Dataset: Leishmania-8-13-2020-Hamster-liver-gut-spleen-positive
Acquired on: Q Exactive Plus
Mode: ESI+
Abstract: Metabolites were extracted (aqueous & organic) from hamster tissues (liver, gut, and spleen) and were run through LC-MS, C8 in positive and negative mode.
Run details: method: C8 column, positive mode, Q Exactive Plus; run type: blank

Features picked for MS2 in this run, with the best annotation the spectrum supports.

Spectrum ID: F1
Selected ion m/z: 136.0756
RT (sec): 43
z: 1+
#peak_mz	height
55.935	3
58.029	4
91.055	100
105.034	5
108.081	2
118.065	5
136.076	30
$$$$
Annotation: Ion formula C8H10NO+; adduct and structure open. Class: Benzene and substituted derivatives.
Fragment ions: 91.055 C7H7+ | 105.034 C7H5O+ | 118.065 C8H8N+ | 136.076 precursor

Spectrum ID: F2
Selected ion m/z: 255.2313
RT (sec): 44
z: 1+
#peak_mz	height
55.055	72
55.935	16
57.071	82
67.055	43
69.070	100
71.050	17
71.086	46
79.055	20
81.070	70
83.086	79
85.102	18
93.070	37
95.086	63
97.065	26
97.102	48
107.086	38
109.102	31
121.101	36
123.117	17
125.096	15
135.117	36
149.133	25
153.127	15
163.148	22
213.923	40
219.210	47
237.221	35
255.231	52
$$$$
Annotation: 16-hydroxypalmitic acid, C16H32O3, [M+H-H2O]+, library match (level 2). SMILES O=C(O)CCCCCCCCCCCCCCCO The spectrum does not place double bonds or branches.
Fragment ions: 55.055 C4H7+ | 57.071 C4H9+ | 67.055 C5H7+ | 69.070 C5H9+ | 71.050 C4H7O+ | 71.086 C5H11+ | 79.055 C6H7+ | 81.070 C6H9+ | 83.086 C6H11+ | 85.102 C6H13+ | 93.070 C7H9+ | 95.086 C7H11+ | 97.065 C6H9O+ | 97.102 C7H13+ | 107.086 C8H11+ | 109.102 C8H13+ | 121.101 C9H13+ | 123.117 C9H15+ | 125.096 C8H13O+ | 135.117 C10H15+ | 153.127 C10H17O+ | 219.210 C16H27+ | 255.231 precursor

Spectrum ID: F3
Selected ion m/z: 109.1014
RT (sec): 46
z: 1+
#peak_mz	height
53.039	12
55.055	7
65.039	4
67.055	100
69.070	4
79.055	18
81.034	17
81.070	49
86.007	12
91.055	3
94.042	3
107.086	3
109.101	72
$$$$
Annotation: Ion formula C8H13+; adduct and structure open. May be an in-source fragment.
Fragment ions: 53.039 C4H5+ | 55.055 C4H7+ | 65.039 C5H5+ | 67.055 C5H7+ | 69.070 C5H9+ | 79.055 C6H7+ | 81.070 C6H9+ | 109.101 precursor

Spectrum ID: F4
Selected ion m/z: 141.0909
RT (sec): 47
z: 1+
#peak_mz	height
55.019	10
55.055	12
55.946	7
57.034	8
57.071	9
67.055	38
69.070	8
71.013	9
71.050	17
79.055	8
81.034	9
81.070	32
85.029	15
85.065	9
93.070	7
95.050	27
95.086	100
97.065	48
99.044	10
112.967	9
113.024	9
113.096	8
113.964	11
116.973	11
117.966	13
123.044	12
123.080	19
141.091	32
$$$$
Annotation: Ion C8H13O2+, likely [M+H]+ of C8H12O2; structure open.
Candidates for C8H14O3 [M+H-H2O]+, with the chance of each: 0.10 2-Oxooctanoic acid, CCCCCCC(=O)C(=O)O | 0.04 4-keto-n-caprylic acid, CCCCC(=O)CCC(=O)O | 0.86 other
Fragment ions: 55.019 C3H3O+ | 55.055 C4H7+ | 57.034 C3H5O+ | 57.071 C4H9+ | 67.055 C5H7+ | 69.070 C5H9+ | 71.013 C3H3O2+ | 71.050 C4H7O+ | 79.055 C6H7+ | 81.034 C5H5O+ | 81.070 C6H9+ | 85.029 C4H5O2+ | 85.065 C5H9O+ | 93.070 C7H9+ | 95.050 C6H7O+ | 95.086 C7H11+ | 97.065 C6H9O+ | 99.044 C5H7O2+ | 113.096 C7H13O+ | 123.080 C8H11O+ | 141.091 precursor

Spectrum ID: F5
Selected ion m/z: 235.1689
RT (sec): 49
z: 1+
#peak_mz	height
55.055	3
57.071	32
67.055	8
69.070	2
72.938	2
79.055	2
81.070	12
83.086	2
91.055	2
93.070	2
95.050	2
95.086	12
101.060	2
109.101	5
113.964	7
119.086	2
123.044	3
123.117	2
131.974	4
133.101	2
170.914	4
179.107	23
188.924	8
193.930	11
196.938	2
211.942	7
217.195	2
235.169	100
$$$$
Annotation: Ion C15H23O2+, likely [M+H]+ of C15H22O2; structure open.
Candidates for C15H22O2 [M+H]+, with the chance of each: 0.17 3,5-Ditert-butyl-4-hydroxybenzaldehyde, CC(C)(C)c1cc(C=O)cc(C(C)(C)C)c1O | 0.13 3,5-Di-tert-butylsalicylaldehyde, CC(C)(C)c1cc(C=O)c(O)c(C(C)(C)C)c1 | 0.04 3,5-Di-tert-butylbenzoic acid, CC(C)(C)c1cc(C(=O)O)cc(C(C)(C)C)c1 | 0.66 other
Fragment ions: 55.055 C4H7+ | 57.071 C4H9+ | 67.055 C5H7+ | 69.070 C5H9+ | 79.055 C6H7+ | 81.070 C6H9+ | 83.086 C6H11+ | 91.055 C7H7+ | 93.070 C7H9+ | 95.050 C6H7O+ | 95.086 C7H11+ | 101.060 C5H9O2+ | 109.101 C8H13+ | 119.086 C9H11+ | 123.044 C7H7O2+ | 123.117 C9H15+ | 133.101 C10H13+ | 179.107 C11H15O2+ | 235.169 precursor

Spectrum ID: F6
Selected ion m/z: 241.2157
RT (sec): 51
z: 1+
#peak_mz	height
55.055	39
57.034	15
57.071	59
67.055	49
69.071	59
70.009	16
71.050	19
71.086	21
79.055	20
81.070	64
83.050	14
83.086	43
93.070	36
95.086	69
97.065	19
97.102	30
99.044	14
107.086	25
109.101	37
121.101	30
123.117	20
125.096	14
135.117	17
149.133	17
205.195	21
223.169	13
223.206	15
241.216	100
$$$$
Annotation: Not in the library, but it fragments like FA 16:1 offset by -14.0157 = -CH2. 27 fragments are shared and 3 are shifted. That gives C15H28O2 ([M+H]+). Probably one CH2 fewer (demethylated form or lower homolog); the site is not known. The scaffold is a hypothesis.
Fragment ions: 55.055 C4H7+ | 57.034 C3H5O+ | 57.071 C4H9+ | 67.055 C5H7+ | 69.071 C5H9+ | 71.050 C4H7O+ | 71.086 C5H11+ | 79.055 C6H7+ | 81.070 C6H9+ | 83.050 C5H7O+ | 83.086 C6H11+ | 93.070 C7H9+ | 95.086 C7H11+ | 97.065 C6H9O+ | 97.102 C7H13+ | 107.086 C8H11+ | 109.101 C8H13+ | 121.101 C9H13+ | 123.117 C9H15+ | 125.096 C8H13O+ | 223.206 C15H27O+ | 241.216 precursor

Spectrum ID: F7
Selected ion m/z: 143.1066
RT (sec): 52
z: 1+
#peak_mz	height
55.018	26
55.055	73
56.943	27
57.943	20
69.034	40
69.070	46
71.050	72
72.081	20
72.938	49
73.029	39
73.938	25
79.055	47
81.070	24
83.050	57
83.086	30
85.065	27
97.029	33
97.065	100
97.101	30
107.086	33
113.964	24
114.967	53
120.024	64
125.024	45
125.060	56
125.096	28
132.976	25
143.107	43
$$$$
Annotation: Ion formula C8H15O2+; adduct and structure open.
Fragment ions: 55.018 C3H3O+ | 55.055 C4H7+ | 69.034 C4H5O+ | 69.070 C5H9+ | 71.050 C4H7O+ | 73.029 C3H5O2+ | 79.055 C6H7+ | 81.070 C6H9+ | 83.050 C5H7O+ | 83.086 C6H11+ | 85.065 C5H9O+ | 97.065 C6H9O+ | 97.101 C7H13+ | 107.086 C8H11+ | 125.096 C8H13O+ | 143.107 precursor

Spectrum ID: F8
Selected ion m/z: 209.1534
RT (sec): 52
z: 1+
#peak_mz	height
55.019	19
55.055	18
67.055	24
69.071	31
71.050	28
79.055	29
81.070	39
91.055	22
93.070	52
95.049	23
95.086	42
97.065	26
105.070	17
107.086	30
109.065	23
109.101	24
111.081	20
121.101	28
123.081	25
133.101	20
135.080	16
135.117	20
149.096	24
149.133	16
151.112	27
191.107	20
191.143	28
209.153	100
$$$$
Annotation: Ion formula C13H21O2+; adduct and structure open.
Fragment ions: 55.019 C3H3O+ | 55.055 C4H7+ | 67.055 C5H7+ | 69.071 C5H9+ | 71.050 C4H7O+ | 79.055 C6H7+ | 81.070 C6H9+ | 91.055 C7H7+ | 93.070 C7H9+ | 95.049 C6H7O+ | 95.086 C7H11+ | 97.065 C6H9O+ | 105.070 C8H9+ | 107.086 C8H11+ | 109.065 C7H9O+ | 109.101 C8H13+ | 111.081 C7H11O+ | 121.101 C9H13+ | 123.081 C8H11O+ | 133.101 C10H13+ | 135.080 C9H11O+ | 135.117 C10H15+ | 149.096 C10H13O+ | 149.133 C11H17+ | 151.112 C10H15O+ | 191.143 C13H19O+ | 209.153 precursor
